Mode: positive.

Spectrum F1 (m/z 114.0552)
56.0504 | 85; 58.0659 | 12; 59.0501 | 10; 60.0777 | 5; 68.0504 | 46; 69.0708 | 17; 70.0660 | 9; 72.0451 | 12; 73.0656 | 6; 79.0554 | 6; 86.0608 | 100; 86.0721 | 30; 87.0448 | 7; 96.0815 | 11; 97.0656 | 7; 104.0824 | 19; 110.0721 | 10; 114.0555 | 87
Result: The ion is C5H8NO2+. Elutes at 55 s.
Peak assignments: m/z 56.0504 C3H6N+ (C2H2O2 lost) | m/z 58.0659 C3H8N+ (C2O2 lost) | m/z 59.0501 C3H7O+ (C2HNO lost) | m/z 68.0504 C4H6N+ (CH2O2 lost) | m/z 70.0660 C4H8N+ (CO2 lost) | m/z 72.0451 C3H6NO+ (C2H2O lost) | m/z 86.0608 C4H8NO+ (CO lost) | m/z 87.0448 C4H7O2+ (HCN lost) | m/z 114.0555 precursor

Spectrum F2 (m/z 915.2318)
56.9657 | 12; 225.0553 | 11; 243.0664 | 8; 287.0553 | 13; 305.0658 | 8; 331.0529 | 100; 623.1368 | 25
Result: Unassigned. Elutes at 60 s.

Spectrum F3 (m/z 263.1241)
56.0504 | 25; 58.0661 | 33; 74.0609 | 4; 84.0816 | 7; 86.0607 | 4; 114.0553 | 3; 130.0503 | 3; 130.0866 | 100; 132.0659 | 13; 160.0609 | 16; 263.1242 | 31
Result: Ion C10H19N2O6+, likely [M+H]+ of C10H18N2O6; structure open. Likely class: Carboxylic acids and derivatives. Elutes at 55 s.
Peak assignments: m/z 56.0504 C3H6N+ | m/z 58.0661 C3H8N+ | m/z 74.0609 C3H8NO+ | m/z 84.0816 C5H10N+ | m/z 86.0607 C4H8NO+ | m/z 130.0866 C6H12NO2+ | m/z 132.0659 C5H10NO3+ | m/z 160.0609 C6H10NO4+ | m/z 263.1242 precursor
Chance of each structure for C10H18N2O6 [M+H]+: 0.21 2-[2-[bis(carboxymethyl)amino]ethyl-ethylamino]acetic acid, CCN(CCN(CC(=O)O)CC(=O)O)CC(=O)O (in silico) | 0.79 none of these

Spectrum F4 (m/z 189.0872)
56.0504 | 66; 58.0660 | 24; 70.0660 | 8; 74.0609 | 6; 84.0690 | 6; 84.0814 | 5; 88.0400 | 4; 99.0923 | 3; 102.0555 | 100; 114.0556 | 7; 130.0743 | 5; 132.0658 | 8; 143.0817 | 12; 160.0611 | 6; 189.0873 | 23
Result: The ion is C7H13N2O4+. Likely class: Carboxylic acids and derivatives. Elutes at 52 s.
Peak assignments: m/z 56.0504 C3H6N+ | m/z 58.0660 C3H8N+ | m/z 70.0660 C4H8N+ | m/z 74.0609 C3H8NO+ | m/z 84.0814 C5H10N+ | m/z 102.0555 C4H8NO2+ (C3H5NO2 lost) | m/z 114.0556 C5H8NO2+ (C2H5NO2 lost) | m/z 132.0658 C5H10NO3+ (C2H3NO lost) | m/z 143.0817 C6H11N2O2+ (CH2O2 lost) | m/z 160.0611 C6H10NO4+ (CH3N lost) | m/z 189.0873 precursor

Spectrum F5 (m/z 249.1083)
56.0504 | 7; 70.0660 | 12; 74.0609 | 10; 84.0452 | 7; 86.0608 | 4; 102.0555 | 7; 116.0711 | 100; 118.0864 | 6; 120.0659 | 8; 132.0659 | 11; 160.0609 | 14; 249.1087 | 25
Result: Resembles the [M+H]+ spectrum of H-thr-pro-oh (CC(O)C(N)C(=O)N1CCCC1C(=O)O, m/z 217.1183); the precursor differs by +O2. So [M+H]+ of C9H16N2O6. The formula is firmer than the structure. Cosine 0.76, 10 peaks. Elutes at 58 s.
Peak assignments: m/z 56.0504 C3H6N+ | m/z 70.0660 C4H8N+ | m/z 74.0609 C3H8NO+ | m/z 84.0452 C4H6NO+ | m/z 102.0555 C4H8NO2+ | m/z 116.0711 C5H10NO2+ | m/z 118.0864 C5H12NO2+ | m/z 132.0659 C5H10NO3+ | m/z 160.0609 C6H10NO4+ (C3H7NO2 lost) | m/z 249.1087 precursor

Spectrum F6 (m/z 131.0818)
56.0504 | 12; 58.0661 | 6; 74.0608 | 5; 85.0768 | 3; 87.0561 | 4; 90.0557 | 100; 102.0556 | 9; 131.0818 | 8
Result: The ion is C5H11N2O2+. Likely class: Carboxylic acids and derivatives. Elutes at 54 s.
Peak assignments: m/z 56.0504 C3H6N+ (C2H5NO2 lost) | m/z 58.0661 C3H8N+ (C2H3NO2 lost) | m/z 74.0608 C3H8NO+ (C2H3NO lost) | m/z 87.0561 C3H7N2O+ (C2H4O lost) | m/z 90.0557 C3H8NO2+ (C2H3N lost) | m/z 102.0556 C4H8NO2+ (CH3N lost) | m/z 131.0818 precursor

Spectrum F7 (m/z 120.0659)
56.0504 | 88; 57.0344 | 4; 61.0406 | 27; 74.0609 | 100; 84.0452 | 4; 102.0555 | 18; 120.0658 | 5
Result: Ion C4H10NO3+, likely [M+H]+ of C4H9NO3; structure open. Likely class: Carboxylic acids and derivatives. Elutes at 59 s.
Peak assignments: m/z 56.0504 C3H6N+ (CH2O2 + H2O lost) | m/z 57.0344 C3H5O+ (CH5NO2 lost) | m/z 74.0609 C3H8NO+ (CH2O2 lost) | m/z 102.0555 C4H8NO2+ (H2O lost) | m/z 120.0658 precursor
Chance of each structure for C4H9NO3 [M+H]+: 0.16 threonine, CC(O)C(N)C(=O)O | 0.84 none of these

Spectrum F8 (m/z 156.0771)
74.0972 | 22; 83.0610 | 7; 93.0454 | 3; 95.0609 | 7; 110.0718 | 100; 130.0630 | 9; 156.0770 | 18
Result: [M+H]+, C6H9N3O2, NC(Cc1cnc[nH]1)C(=O)O, histidine [level 2] No standard was run, so an isomer is possible. Compound class: Organic acids and derivatives / Carboxylic acids and derivatives. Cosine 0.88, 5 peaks. Elutes at 49 s.
Peak assignments: m/z 83.0610 C4H7N2+ (*Cc1cnc[nH]1) | m/z 93.0454 C5H5N2+ (CH5NO2 lost) | m/z 95.0609 C5H7N2+ (CH3NO2 lost) | m/z 110.0718 C5H8N3+ histidine immonium | m/z 156.0770 precursor

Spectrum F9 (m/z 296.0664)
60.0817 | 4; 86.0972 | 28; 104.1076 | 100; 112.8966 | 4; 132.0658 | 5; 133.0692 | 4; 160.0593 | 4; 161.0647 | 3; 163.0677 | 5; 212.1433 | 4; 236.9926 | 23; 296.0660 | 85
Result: Best structure, with high confidence: Glycero-3-phosphocholine, C[N+](C)(C)CCOP(=O)([O-])OCC(O)CO (C8H20NO6P, [M+K]+). Elutes at 49 s.
Peak assignments: m/z 86.0972 C5H12N+ | m/z 104.1076 C5H14NO+ choline | m/z 132.0658 C5H10NO3+ | m/z 236.9926 C5H11KO6P+ (*CCOP(=O)([O-])OCC(O)CO) | m/z 296.0660 precursor
Chance of each structure for C8H20NO6P [M+K]+: 0.94 Glycero-3-phosphocholine, C[N+](C)(C)CCOP(=O)([O-])OCC(O)CO | 0.06 none of these

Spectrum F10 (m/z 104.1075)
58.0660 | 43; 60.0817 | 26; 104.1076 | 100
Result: Best structure, with high confidence: Choline, C[N+](C)(C)CCO (C5H14NO, [M]+). Elutes at 56 s.
Peak assignments: m/z 58.0660 C3H8N+ dimethyliminium | m/z 60.0817 C3H10N+ protonated trimethylamine | m/z 104.1076 precursor
Chance of each structure for C5H14NO [M]+: 0.92 Choline, C[N+](C)(C)CCO | 0.08 none of these

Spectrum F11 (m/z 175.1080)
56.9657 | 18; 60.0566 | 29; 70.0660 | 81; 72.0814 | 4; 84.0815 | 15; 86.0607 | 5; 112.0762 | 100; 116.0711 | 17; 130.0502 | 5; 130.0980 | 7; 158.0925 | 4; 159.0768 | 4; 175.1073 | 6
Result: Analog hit: Citrulline | NC(=O)NCCCC(N)C(=O)O | [M+H]+ | delta -0.9952 | +CH -N. Formula C7H14N2O3, [M+H]+. The link is tentative. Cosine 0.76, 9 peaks. Elutes at 57 s.
Peak assignments: m/z 70.0660 C4H8N+ | m/z 86.0607 C4H8NO+ (C3H7NO2 lost) | m/z 112.0762 C6H10NO+ (CH5NO2 lost) | m/z 116.0711 C5H10NO2+ (C2H5NO lost) | m/z 159.0768 C6H11N2O3+ (CH4 lost) | m/z 175.1073 precursor

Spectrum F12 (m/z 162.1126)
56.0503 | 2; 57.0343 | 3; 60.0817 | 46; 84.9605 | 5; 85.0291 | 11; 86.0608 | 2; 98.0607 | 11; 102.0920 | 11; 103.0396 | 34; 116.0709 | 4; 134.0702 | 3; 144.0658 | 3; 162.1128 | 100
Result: The ion is C7H16NO3+. Elutes at 57 s.
Peak assignments: m/z 56.0503 C3H6N+ | m/z 57.0343 C3H5O+ | m/z 60.0817 C3H10N+ | m/z 85.0291 C4H5O2+ (C3H11NO lost) | m/z 86.0608 C4H8NO+ (C3H8O2 lost) | m/z 98.0607 C5H8NO+ (C2H8O2 lost) | m/z 102.0920 C5H12NO+ (C2H4O2 lost) | m/z 103.0396 C4H7O3+ (C3H9N lost) | m/z 116.0709 C5H10NO2+ (C2H6O lost) | m/z 162.1128 precursor

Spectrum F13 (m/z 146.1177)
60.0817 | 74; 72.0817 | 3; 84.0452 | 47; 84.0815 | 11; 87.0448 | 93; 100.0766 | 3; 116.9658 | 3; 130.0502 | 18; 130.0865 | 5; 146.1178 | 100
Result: The ion is C7H16NO2+. Elutes at 53 s.
Peak assignments: m/z 60.0817 C3H10N+ (C4H6O2 lost) | m/z 84.0452 C4H6NO+ (C3H10O lost) | m/z 84.0815 C5H10N+ (C2H6O2 lost) | m/z 87.0448 C4H7O2+ (C3H9N lost) | m/z 130.0865 C6H12NO2+ (CH4 lost) | m/z 146.1178 precursor

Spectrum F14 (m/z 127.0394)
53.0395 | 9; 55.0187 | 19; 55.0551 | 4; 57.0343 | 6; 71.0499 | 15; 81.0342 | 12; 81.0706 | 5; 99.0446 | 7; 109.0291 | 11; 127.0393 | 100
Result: The ion is C6H7O3+. Elutes at 33 s.
Peak assignments: m/z 53.0395 C4H5+ (C2H2O3 lost) | m/z 55.0187 C3H3O+ (C3H4O2 lost) | m/z 55.0551 C4H7+ (C2O3 lost) | m/z 57.0343 C3H5O+ (C3H2O2 lost) | m/z 71.0499 C4H7O+ (C2O2 lost) | m/z 81.0342 C5H5O+ (CH2O2 lost) | m/z 99.0446 C5H7O2+ (CO lost) | m/z 109.0291 C6H5O2+ (H2O lost) | m/z 127.0393 precursor

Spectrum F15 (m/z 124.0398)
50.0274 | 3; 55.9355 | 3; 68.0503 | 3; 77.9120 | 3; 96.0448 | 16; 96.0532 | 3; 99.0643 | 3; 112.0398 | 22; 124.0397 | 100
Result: The ion is C6H6NO2+. Elutes at 25 s.
Peak assignments: m/z 68.0503 C4H6N+ (C2O2 lost) | m/z 96.0448 C5H6NO+ (CO lost) | m/z 124.0397 precursor
Chance of each structure for C6H5NO2 [M+H]+: 0.06 5-hydroxypyridine-2-carbaldehyde, O=Cc1ccc(O)cn1 | 0.04 3-hydroxypyridine-2-carbaldehyde, O=Cc1ncccc1O | 0.04 4-oxo-1H-pyridine-2-carbaldehyde, O=Cc1cc(=O)cc[nH]1 | 0.04 [1,3]dioxolo[4,5-b]pyridine, c1cnc2c(c1)OCO2 | 0.82 none of these

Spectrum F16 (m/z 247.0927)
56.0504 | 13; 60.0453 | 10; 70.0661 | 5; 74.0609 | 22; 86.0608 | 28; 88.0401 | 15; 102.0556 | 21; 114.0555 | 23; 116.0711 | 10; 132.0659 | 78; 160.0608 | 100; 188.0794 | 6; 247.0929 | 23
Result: The ion is C9H15N2O6+. Likely class: Carboxylic acids and derivatives. Elutes at 60 s.
Peak assignments: m/z 56.0504 C3H6N+ | m/z 60.0453 C2H6NO+ | m/z 70.0661 C4H8N+ | m/z 74.0609 C3H8NO+ | m/z 86.0608 C4H8NO+ | m/z 88.0401 C3H6NO2+ | m/z 102.0556 C4H8NO2+ | m/z 114.0555 C5H8NO2+ | m/z 116.0711 C5H10NO2+ | m/z 132.0659 C5H10NO3+ | m/z 160.0608 C6H10NO4+ (C3H5NO2 lost) | m/z 247.0929 precursor
Chance of each structure: 0.17 O=C(O)CN(CO)CCN(CC(=O)O)CC(=O)O as [M+H-H2O]+ | 0.06 C=[N+](CCN(CC(=O)O)CC(=O)O)CC(=O)O as [M]+ | 0.77 none of these

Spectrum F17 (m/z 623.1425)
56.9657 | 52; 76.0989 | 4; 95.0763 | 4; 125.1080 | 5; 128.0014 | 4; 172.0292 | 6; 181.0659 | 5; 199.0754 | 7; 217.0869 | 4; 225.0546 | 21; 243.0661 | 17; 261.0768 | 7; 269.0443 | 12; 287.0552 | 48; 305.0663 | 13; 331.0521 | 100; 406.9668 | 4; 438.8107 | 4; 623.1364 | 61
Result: Unassigned. Elutes at 60 s.

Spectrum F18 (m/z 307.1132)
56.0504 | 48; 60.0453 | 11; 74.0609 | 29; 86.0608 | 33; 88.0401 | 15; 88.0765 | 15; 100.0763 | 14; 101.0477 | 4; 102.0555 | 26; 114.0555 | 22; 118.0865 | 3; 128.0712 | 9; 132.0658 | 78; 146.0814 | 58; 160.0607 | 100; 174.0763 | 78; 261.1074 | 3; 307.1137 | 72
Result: Ion C11H19N2O8+, likely [M+H]+ of C11H18N2O8; structure open. Likely class: Carboxylic acids and derivatives. Elutes at 56 s.
Peak assignments: m/z 56.0504 C3H6N+ | m/z 60.0453 C2H6NO+ | m/z 74.0609 C3H8NO+ | m/z 86.0608 C4H8NO+ | m/z 88.0401 C3H6NO2+ | m/z 88.0765 C4H10NO+ | m/z 100.0763 C5H10NO+ | m/z 102.0555 C4H8NO2+ | m/z 114.0555 C5H8NO2+ | m/z 128.0712 C6H10NO2+ | m/z 132.0658 C5H10NO3+ | m/z 146.0814 C6H12NO3+ | m/z 160.0607 C6H10NO4+ | m/z 174.0763 C7H12NO4+ | m/z 307.1137 precursor
Chance of each structure for C11H18N2O8 [M+H]+: 0.14 CC(C(=O)O)N(CCN(CC(=O)O)CC(=O)O)CC(=O)O | 0.04 COC(=O)CN(CCN(CC(=O)O)CC(=O)O)CC(=O)O (in silico) | 0.03 CC(CN(CC(=O)O)CC(=O)O)N(CC(=O)O)CC(=O)O | 0.79 none of these

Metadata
Sample origin: Mus musculus
MS platform: Q Exactive
Preparation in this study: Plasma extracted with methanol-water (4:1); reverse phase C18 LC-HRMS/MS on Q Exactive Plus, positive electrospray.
This injection: extract: methanol-water (4:1); health: healthy; strain: C57Bl/6j; material: blood plasma; treatment: control diet; method: C18 positive, Q Exactive Plus
Title: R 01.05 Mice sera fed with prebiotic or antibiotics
Tags: C57Bl/6, Mice, plasma
